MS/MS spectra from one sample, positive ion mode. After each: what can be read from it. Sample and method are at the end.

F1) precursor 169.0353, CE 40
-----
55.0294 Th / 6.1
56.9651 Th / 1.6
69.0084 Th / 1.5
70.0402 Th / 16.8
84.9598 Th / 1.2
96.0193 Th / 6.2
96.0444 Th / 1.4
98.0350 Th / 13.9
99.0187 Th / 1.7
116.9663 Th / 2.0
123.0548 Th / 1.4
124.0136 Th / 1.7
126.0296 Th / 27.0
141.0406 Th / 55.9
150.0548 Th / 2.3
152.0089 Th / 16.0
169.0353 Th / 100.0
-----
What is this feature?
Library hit: Uric acid; C5H4N4O3; [M+H]+; O=c1[nH]c(=O)c2[nH]c(=O)[nH]c2[nH]1. Class: Organoheterocyclic compounds > Imidazopyrimidines. Observed at 111 s.
Assigned peaks: 55.0294 = C2H3N2+; 69.0084 = C2HN2O+; 96.0193 = C3H2N3O+ loss of C2H3NO2; 98.0350 = C3H4N3O+ loss of C2HNO2; 99.0187 = C3H3N2O2+ loss of C2H2N2O; 124.0136 = C4H2N3O2+ loss of CH3NO; 126.0296 = C4H4N3O2+ loss of HNCO; 141.0406 = C4H5N4O2+ loss of CO; 169.0353 = precursor

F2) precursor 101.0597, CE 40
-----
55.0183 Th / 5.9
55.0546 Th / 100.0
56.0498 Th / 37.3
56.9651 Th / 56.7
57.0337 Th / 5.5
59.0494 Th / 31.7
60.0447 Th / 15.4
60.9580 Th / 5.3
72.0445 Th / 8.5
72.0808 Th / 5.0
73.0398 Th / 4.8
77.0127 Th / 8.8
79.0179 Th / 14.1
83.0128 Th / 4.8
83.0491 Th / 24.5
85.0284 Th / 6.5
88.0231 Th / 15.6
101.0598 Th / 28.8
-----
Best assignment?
Likely formula C5H8O2 ([M+H]+, ion C5H9O2+). Confidence 0.93. Observed at 69 s.
Chance of each structure for C5H8O2 [M+H]+: 5-valerolactone, O=C1CCCCO1, p=0.46; 4-pentenoic acid, C=CCCC(=O)O, p=0.05; Gamma-Valerolactone, CC1CCC(=O)O1, p=0.05; Glutaraldehyde, O=CCCCC=O, p=0.03; not listed, p=0.41
Assigned peaks: 55.0183 = C3H3O+ loss of C2H6O; 55.0546 = C4H7+ loss of CH2O2; 57.0337 = C3H5O+ loss of C2H4O; 59.0494 = C3H7O+ loss of C2H2O; 83.0491 = C5H7O+ loss of H2O; 85.0284 = C4H5O2+ loss of CH4; 101.0598 = precursor

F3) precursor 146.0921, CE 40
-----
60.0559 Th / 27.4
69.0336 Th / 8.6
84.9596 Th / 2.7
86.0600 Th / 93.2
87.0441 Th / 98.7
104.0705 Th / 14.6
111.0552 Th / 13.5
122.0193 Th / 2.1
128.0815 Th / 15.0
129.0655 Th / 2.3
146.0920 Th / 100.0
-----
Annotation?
Neutral formula C5H11N3O2 ([M+H]+); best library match 4-guanidinobutanoic acid, SMILES N=C(N)NCCCC(=O)O. (Organic acids and derivatives / Carboxylic acids and derivatives). Observed at 98 s.
Assigned peaks: 69.0336 = C4H5O+ loss of CH7N3O; 86.0600 = C4H8NO+ loss of CH4N2O; 87.0441 = C4H7O2+ (*CCCC(=O)O); 104.0705 = C4H10NO2+ loss of CH2N2; 111.0552 = C5H7N2O+ loss of H2O + NH3; 128.0815 = C5H10N3O+ loss of H2O; 129.0655 = C5H9N2O2+ loss of NH3; 146.0920 = precursor

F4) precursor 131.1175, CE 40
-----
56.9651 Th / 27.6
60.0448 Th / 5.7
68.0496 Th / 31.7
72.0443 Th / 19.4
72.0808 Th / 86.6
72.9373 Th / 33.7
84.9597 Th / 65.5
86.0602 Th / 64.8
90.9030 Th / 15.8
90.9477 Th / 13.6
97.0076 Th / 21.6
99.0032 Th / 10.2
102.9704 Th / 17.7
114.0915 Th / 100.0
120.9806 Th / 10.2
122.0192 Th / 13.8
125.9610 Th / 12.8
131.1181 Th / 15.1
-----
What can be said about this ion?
Likely formula C6H14N2O ([M+H]+, ion C6H15N2O+). Confidence 0.91. Observed at 68 s.
Chance of each structure for C6H14N2O [M+H]+: N-acetylputrescine, CC(=O)NCCCCN, p=0.28; not listed, p=0.72
Assigned peaks: 60.0448 = C2H6NO+ loss of C4H9N; 68.0496 = C4H6N+ loss of C2H9NO; 72.0443 = C3H6NO+ loss of C3H9N; 72.0808 = C4H10N+ loss of C2H5NO; 86.0602 = C4H8NO+ loss of C2H7N; 114.0915 = C6H12NO+ loss of NH3; 131.1181 = precursor

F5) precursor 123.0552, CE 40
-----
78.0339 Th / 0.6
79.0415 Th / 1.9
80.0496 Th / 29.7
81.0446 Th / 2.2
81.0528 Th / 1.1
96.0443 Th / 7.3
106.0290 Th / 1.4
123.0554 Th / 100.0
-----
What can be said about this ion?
The ion is C6H7N2O+. Likely class: Pyridines and derivatives. Confidence 1.00. Observed at 95 s.
Assigned peaks: 80.0496 = C5H6N+ loss of HNCO; 81.0446 = C4H5N2+ loss of C2H2O; 96.0443 = C5H6NO+ loss of HCN; 106.0290 = C6H4NO+ loss of NH3; 123.0554 = precursor

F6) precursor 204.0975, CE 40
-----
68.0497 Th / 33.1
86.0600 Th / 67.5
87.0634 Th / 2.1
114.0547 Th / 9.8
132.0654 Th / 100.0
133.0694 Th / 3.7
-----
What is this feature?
The ion is C7H14N3O4+. Likely class: Carboxylic acids and derivatives. Confidence 0.97. Observed at 111 s.
Assigned peaks: 68.0497 = C4H6N+; 86.0600 = C4H8NO+; 114.0547 = C5H8NO2+ loss of C2H6N2O2; 132.0654 = C5H10NO3+ loss of C2H4N2O

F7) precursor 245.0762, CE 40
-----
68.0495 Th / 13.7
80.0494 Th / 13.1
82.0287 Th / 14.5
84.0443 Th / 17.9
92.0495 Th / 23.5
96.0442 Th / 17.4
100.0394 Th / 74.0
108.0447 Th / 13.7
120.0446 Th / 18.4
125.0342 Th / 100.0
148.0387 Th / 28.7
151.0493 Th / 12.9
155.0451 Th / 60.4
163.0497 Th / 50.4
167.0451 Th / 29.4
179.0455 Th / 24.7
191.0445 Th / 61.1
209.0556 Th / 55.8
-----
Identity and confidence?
Level 3: C9H12N2O6 | [M+H]+ | Pseudouridine or isomer | OC1C(CO)OC(c2cnc(O)nc2O)C1O. (Nucleoside and nucleotide analogues). Observed at 88 s.
Assigned peaks: 80.0494 = C5H6N+; 82.0287 = C4H4NO+; 84.0443 = C4H6NO+; 92.0495 = C6H6N+; 96.0442 = C5H6NO+; 100.0394 = C4H6NO2+; 108.0447 = C6H6NO+; 120.0446 = C7H6NO+; 125.0342 = C5H5N2O2+; 148.0387 = C8H6NO2+ loss of CH7NO4; 151.0493 = C7H7N2O2+ loss of C2H6O4; 155.0451 = C6H7N2O3+ loss of C3H6O3; 163.0497 = C8H7N2O2+ loss of CH6O4; 167.0451 = C7H7N2O3+ loss of C2H6O3; 179.0455 = C8H7N2O3+ loss of CH6O3; 191.0445 = C9H7N2O3+ loss of 3 H2O; 209.0556 = C9H9N2O4+ loss of 2 H2O

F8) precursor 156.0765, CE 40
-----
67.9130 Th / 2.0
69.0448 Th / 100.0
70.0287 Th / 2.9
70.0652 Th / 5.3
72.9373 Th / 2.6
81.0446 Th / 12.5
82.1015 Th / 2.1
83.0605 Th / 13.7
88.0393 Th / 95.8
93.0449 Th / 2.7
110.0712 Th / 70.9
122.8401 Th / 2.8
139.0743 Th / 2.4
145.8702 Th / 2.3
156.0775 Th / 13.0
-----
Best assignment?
Level 2: 3-(1-Pyrazolyl)-alanine | C6H9N3O2 | [M+H]+ | c1ccn(CC(N)C(=O)O)n1. Belongs to Organic acids and derivatives > Carboxylic acids and derivatives. Observed at 76 s.
Assigned peaks: 69.0448 = C3H5N2+ loss of C3H5NO2; 70.0287 = C3H4NO+ loss of C3H6N2O; 81.0446 = C4H5N2+ (*Cn1cccn1); 83.0605 = C4H7N2+ (*Cn1cccn1); 88.0393 = C3H6NO2+ loss of C3H4N2; 110.0712 = C5H8N3+ loss of CH2O2; 156.0775 = precursor

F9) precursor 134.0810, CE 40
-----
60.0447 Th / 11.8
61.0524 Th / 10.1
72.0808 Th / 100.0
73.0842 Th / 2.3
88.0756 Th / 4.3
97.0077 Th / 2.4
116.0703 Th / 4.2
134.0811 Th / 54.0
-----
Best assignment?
Likely formula C5H11NO3 ([M+H]+, ion C5H12NO3+). Confidence 0.87. Observed at 89 s.
Assigned peaks: 60.0447 = C2H6NO+ loss of C3H6O2; 72.0808 = C4H10N+ loss of CH2O3; 88.0756 = C4H10NO+ loss of CH2O2; 116.0703 = C5H10NO2+ loss of H2O; 134.0811 = precursor

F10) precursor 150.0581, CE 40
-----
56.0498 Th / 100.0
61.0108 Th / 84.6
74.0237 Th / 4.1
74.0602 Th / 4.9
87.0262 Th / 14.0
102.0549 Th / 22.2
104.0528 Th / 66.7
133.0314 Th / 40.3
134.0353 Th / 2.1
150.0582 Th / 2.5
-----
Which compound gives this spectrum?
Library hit: Methionine; C5H11NO2S; [M+H]+; CSCCC(N)C(=O)O. Compound class: Organic acids and derivatives / Carboxylic acids and derivatives. Observed at 86 s.
Assigned peaks: 56.0498 = C3H6N+ loss of C2H6O2S; 61.0108 = C2H5S+ loss of C3H7NO2; 74.0237 = C2H4NO2+ loss of C3H8S; 74.0602 = C3H8NO+ loss of C2H4OS; 87.0262 = C4H7S+ loss of CH5NO2; 102.0549 = C4H8NO2+ loss of CH4S; 104.0528 = C4H10NS+ loss of CH2O2; 133.0314 = C5H9O2S+ loss of NH3; 150.0582 = precursor

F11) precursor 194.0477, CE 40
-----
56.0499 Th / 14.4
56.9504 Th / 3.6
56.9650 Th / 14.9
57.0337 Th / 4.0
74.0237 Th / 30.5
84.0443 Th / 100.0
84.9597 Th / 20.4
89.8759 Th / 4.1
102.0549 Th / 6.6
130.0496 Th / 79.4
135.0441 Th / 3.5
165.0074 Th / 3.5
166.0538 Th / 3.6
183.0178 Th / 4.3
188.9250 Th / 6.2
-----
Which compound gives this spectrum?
Likely formula C6H11NO4S ([M+H]+, ion C6H12NO4S+). Likely class: Carboxylic acids and derivatives. Confidence 0.96. Observed at 80 s.
Assigned peaks: 56.0499 = C3H6N+; 57.0337 = C3H5O+; 74.0237 = C2H4NO2+; 84.0443 = C4H6NO+; 102.0549 = C4H8NO2+ loss of C2H4O2S; 130.0496 = C5H8NO3+ loss of CH4OS

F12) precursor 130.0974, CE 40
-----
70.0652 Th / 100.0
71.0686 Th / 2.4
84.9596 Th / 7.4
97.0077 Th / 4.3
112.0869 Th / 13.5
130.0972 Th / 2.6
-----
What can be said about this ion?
The ion is C5H12N3O+. Confidence 0.91. Observed at 94 s.
Assigned peaks: 70.0652 = C4H8N+ loss of CH4N2O; 112.0869 = C5H10N3+ loss of H2O; 130.0972 = precursor

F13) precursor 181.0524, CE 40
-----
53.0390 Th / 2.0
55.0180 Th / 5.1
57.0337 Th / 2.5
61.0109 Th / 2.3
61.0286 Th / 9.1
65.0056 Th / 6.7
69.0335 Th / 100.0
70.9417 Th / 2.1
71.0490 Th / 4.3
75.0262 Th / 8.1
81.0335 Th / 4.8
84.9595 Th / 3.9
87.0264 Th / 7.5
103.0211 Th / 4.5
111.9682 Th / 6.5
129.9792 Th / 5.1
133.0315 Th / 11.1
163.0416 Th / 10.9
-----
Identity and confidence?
Likely formula C6H12O4S ([M+H]+, ion C6H13O4S+). Confidence 0.85. Observed at 67 s.
Chance of each structure for C6H12O4S [M+H]+: C[S+]([O-])C=CC(O)C(O)CO (in silico), p=0.07; 5-(hydroxymethyl)-3-methylsulfanyloxolane-2,4-diol, CSC1C(O)OC(CO)C1O, p=0.04; 2-(hydroxymethyl)-4-methylsulfanyloxolane-3,4-diol, CSC1(O)COC(CO)C1O, p=0.03; not listed, p=0.86
Assigned peaks: 55.0180 = C3H3O+; 61.0286 = C2H5O2+; 65.0056 = CH5OS+; 69.0335 = C4H5O+; 71.0490 = C4H7O+; 75.0262 = C3H7S+; 81.0335 = C5H5O+; 87.0264 = C4H7S+ loss of C2H6O4; 103.0211 = C4H7OS+ loss of C2H6O3; 133.0315 = C5H9O2S+ loss of CH4O2; 163.0416 = C6H11O3S+ loss of H2O

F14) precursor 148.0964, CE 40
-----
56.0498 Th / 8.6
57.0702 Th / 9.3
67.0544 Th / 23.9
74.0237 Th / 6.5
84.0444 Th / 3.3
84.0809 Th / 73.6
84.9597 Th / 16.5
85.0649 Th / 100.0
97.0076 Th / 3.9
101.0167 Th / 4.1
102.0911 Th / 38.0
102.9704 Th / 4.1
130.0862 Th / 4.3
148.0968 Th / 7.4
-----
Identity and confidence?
The ion is C6H14NO3+. Likely class: Carboxylic acids and derivatives. Confidence 1.00. Observed at 53 s.
Assigned peaks: 56.0498 = C3H6N+ loss of C3H8O3; 57.0702 = C4H9+ loss of C2H5NO3; 67.0544 = C5H7+ loss of CH7NO3; 74.0237 = C2H4NO2+ loss of C4H10O; 84.0809 = C5H10N+ loss of CH2O2 + H2O; 85.0649 = C5H9O+ loss of CH5NO2; 102.0911 = C5H12NO+ loss of CH2O2; 130.0862 = C6H12NO2+ loss of H2O; 148.0968 = precursor

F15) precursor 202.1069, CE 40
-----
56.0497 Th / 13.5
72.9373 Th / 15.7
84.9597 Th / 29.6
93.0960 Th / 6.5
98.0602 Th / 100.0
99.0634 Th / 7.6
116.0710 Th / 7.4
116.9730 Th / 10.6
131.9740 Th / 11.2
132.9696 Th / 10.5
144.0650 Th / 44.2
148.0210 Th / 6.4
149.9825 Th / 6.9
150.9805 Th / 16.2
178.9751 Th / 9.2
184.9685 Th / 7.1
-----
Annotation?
The ion is C9H16NO4+. Likely class: Carboxylic acids and derivatives. Confidence 0.99. Observed at 90 s.
Assigned peaks: 56.0497 = C3H6N+; 98.0602 = C5H8NO+; 116.0710 = C5H10NO2+ loss of C4H6O2; 144.0650 = C6H10NO3+ loss of C3H6O

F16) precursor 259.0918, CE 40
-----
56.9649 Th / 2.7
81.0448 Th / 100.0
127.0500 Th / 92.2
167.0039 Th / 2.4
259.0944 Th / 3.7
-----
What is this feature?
Likely formula C10H14N2O6 ([M+H]+, ion C10H15N2O6+). Confidence 0.98. Observed at 80 s.
Chance of each structure for C10H14N2O6 [M+H]+: Imidazoleacetic acid riboside, O=C(O)Cc1cn(C2OC(CO)C(O)C2O)cn1, p=0.41; not listed, p=0.59
Assigned peaks: 81.0448 = C4H5N2+; 127.0500 = C5H7N2O2+; 259.0944 = precursor

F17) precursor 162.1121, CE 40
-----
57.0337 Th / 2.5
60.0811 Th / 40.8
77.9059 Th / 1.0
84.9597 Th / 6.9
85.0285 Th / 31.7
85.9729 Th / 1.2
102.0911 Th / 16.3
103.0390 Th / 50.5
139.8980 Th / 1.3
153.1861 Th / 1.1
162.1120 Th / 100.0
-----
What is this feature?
The ion is C7H16NO3+. Likely class: Organonitrogen compounds. Confidence 1.00. Observed at 60 s.
Assigned peaks: 57.0337 = C3H5O+; 60.0811 = C3H10N+; 85.0285 = C4H5O2+ loss of C3H11NO; 102.0911 = C5H12NO+ loss of C2H4O2; 103.0390 = C4H7O3+ loss of C3H9N; 162.1120 = precursor

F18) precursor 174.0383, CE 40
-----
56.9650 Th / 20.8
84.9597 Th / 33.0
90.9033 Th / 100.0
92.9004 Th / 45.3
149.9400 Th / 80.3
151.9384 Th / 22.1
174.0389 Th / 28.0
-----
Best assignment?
Not annotated. Observed at 89 s.

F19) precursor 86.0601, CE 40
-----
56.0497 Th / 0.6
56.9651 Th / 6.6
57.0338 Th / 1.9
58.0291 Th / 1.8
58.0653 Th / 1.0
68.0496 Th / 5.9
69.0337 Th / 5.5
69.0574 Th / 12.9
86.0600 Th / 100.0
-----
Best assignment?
Likely formula C4H7NO ([M+H]+, ion C4H8NO+). Confidence 0.95. Observed at 79 s.
Assigned peaks: 56.0497 = C3H6N+ loss of CH2O; 57.0338 = C3H5O+ loss of CH3N; 58.0291 = C2H4NO+ loss of C2H4; 58.0653 = C3H8N+ loss of CO; 68.0496 = C4H6N+ loss of H2O; 69.0337 = C4H5O+ loss of NH3; 86.0600 = precursor

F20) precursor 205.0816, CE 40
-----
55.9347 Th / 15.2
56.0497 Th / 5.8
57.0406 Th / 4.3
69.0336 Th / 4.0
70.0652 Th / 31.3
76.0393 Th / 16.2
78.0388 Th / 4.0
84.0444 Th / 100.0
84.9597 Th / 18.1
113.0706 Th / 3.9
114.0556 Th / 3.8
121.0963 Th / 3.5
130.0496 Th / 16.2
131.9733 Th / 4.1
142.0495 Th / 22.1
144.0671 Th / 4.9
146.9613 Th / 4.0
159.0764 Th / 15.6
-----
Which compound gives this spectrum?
Tentative: Glutamylglycine (C7H12N2O5, [M+H]+), NC(CCC(=O)NCC(=O)O)C(=O)O, or a close isomer. (Organic acids and derivatives / Carboxylic acids and derivatives). Observed at 52 s.
Assigned peaks: 56.0497 = C3H6N+; 76.0393 = C2H6NO2+; 84.0444 = C4H6NO+; 114.0556 = C5H8NO2+ loss of C2H5NO3; 130.0496 = C5H8NO3+ loss of C2H5NO2; 142.0495 = C6H8NO3+ loss of CH5NO2; 159.0764 = C6H11N2O3+ loss of CH2O2

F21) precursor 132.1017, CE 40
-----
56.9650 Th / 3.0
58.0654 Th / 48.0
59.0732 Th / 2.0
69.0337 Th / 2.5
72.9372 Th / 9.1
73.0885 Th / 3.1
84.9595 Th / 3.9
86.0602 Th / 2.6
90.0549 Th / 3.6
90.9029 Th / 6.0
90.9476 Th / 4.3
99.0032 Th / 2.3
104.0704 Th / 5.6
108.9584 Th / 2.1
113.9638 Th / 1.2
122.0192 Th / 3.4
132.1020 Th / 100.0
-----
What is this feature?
The ion is C6H14NO2+. Likely class: Carboxylic acids and derivatives. Confidence 0.99. Observed at 60 s.
Chance of each structure for C6H14NO2 [M]+: carboxymethyl-ethyl-dimethylazanium, CC[N+](C)(C)CC(=O)O, p=0.06; (2-methoxy-2-oxoethyl)-trimethylazanium, COC(=O)C[N+](C)(C)C, p=0.04; not listed, p=0.90
Assigned peaks: 58.0654 = C3H8N+ loss of C3H6O2; 69.0337 = C4H5O+ loss of C2H9NO; 86.0602 = C4H8NO+ loss of C2H6O; 90.0549 = C3H8NO2+ loss of C3H6; 104.0704 = C4H10NO2+ loss of C2H4; 132.1020 = precursor

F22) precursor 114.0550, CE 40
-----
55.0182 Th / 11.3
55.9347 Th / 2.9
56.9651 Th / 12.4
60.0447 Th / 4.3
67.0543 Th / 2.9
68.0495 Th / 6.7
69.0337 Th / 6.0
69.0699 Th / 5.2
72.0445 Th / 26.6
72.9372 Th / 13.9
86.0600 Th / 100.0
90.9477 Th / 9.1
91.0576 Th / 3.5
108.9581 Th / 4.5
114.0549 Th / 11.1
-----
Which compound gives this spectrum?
The ion is C5H8NO2+. Confidence 1.00. Observed at 113 s.
Assigned peaks: 55.0182 = C3H3O+ loss of C2H5NO; 60.0447 = C2H6NO+ loss of C3H2O; 68.0495 = C4H6N+ loss of CH2O2; 69.0337 = C4H5O+ loss of CH3NO; 72.0445 = C3H6NO+ loss of C2H2O; 86.0600 = C4H8NO+ loss of CO; 114.0549 = precursor

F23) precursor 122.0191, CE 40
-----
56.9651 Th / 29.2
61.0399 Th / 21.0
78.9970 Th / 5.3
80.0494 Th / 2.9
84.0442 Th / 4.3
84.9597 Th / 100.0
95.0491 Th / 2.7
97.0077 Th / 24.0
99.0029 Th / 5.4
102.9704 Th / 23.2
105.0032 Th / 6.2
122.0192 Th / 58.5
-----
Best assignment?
Unknown. Observed at 106 s.

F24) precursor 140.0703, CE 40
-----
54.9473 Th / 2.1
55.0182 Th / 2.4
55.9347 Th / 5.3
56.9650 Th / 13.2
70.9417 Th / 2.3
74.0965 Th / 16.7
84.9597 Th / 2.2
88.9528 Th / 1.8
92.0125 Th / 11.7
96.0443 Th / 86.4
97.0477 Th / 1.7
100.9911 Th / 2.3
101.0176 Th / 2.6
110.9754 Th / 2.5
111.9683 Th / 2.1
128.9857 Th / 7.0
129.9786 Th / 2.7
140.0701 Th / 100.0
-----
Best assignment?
The ion is C7H10NO2+. Confidence 0.99. Observed at 72 s.
Chance of each structure for C7H9NO2 [M+H]+: 2-pyridin-3-yloxyethanol, OCCOc1cccnc1, p=0.14; not listed, p=0.86
Assigned peaks: 96.0443 = C5H6NO+ loss of C2H4O; 140.0701 = precursor

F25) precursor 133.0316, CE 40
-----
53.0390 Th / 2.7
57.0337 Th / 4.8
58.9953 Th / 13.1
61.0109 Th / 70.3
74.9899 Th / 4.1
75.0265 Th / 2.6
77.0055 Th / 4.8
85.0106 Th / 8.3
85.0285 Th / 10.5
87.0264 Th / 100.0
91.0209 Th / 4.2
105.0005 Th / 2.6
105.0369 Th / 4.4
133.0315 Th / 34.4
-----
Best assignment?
The ion is C5H9O2S+. Likely class: Lactones. Confidence 1.00. Observed at 85 s.
Assigned peaks: 57.0337 = C3H5O+ loss of C2H4OS; 58.9953 = C2H3S+ loss of C3H6O2; 61.0109 = C2H5S+ loss of C3H4O2; 74.9899 = C2H3OS+ loss of C3H6O; 77.0055 = C2H5OS+ loss of C3H4O; 85.0106 = C4H5S+ loss of CH4O2; 85.0285 = C4H5O2+ loss of CH4S; 87.0264 = C4H7S+ loss of CH2O2; 91.0209 = C3H7OS+ loss of C2H2O; 105.0369 = C4H9OS+ loss of CO; 133.0315 = precursor

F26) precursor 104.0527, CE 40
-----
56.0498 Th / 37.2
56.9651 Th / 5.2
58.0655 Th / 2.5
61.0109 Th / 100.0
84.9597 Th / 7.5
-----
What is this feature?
The ion is C4H10NS+. May be an in-source fragment. Confidence 1.00. Observed at 85 s.
Assigned peaks: 56.0498 = C3H6N+ loss of CH4S; 61.0109 = C2H5S+ loss of C2H5N

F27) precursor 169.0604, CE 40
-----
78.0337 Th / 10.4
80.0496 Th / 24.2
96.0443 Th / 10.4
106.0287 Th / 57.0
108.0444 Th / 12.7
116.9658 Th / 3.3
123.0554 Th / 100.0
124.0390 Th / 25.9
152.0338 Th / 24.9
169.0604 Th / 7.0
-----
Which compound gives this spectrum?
Likely formula C7H8N2O3 ([M+H]+, ion C7H9N2O3+). Confidence 0.96. Observed at 95 s.
Assigned peaks: 78.0337 = C5H4N+ loss of C2H5NO3; 80.0496 = C5H6N+ loss of C2H3NO3; 96.0443 = C5H6NO+ loss of C2H3NO2; 106.0287 = C6H4NO+ loss of CH5NO2; 108.0444 = C6H6NO+ loss of CH3NO2; 123.0554 = C6H7N2O+ loss of CH2O2; 124.0390 = C6H6NO2+ loss of CH3NO; 152.0338 = C7H6NO3+ loss of NH3; 169.0604 = precursor

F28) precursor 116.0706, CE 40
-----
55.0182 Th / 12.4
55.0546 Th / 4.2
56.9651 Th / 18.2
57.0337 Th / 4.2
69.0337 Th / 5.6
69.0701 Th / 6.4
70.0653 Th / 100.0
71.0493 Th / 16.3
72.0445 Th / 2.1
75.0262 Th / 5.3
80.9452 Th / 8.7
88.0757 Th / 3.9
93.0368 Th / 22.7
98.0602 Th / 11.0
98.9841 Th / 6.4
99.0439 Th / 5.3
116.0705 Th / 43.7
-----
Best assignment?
The ion is C5H10NO2+. Confidence 1.00. Observed at 81 s.
Assigned peaks: 55.0182 = C3H3O+ loss of C2H7NO; 55.0546 = C4H7+ loss of CH3NO2; 57.0337 = C3H5O+ loss of C2H5NO; 69.0337 = C4H5O+ loss of CH5NO; 70.0653 = C4H8N+ loss of CH2O2; 71.0493 = C4H7O+ loss of CH3NO; 98.0602 = C5H8NO+ loss of H2O; 99.0439 = C5H7O2+ loss of NH3; 116.0705 = precursor

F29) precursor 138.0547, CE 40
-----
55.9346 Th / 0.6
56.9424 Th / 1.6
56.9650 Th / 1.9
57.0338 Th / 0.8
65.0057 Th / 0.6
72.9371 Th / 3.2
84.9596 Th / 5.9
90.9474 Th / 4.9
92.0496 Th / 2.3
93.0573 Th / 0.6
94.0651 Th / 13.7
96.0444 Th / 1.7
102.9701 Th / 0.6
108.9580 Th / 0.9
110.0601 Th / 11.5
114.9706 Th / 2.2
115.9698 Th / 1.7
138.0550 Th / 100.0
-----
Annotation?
The ion is C7H8NO2+. Likely class: Pyridines and derivatives. Confidence 1.00. Observed at 57 s.
Assigned peaks: 57.0338 = C3H5O+ loss of C4H3NO; 92.0496 = C6H6N+ loss of CH2O2; 94.0651 = C6H8N+ loss of CO2; 96.0444 = C5H6NO+ loss of C2H2O; 110.0601 = C6H8NO+ loss of CO; 138.0550 = precursor

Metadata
Species: Canis lupus familiaris
MS platform: Thermo Q Exactive Orbitrap
Material: serum
Sample: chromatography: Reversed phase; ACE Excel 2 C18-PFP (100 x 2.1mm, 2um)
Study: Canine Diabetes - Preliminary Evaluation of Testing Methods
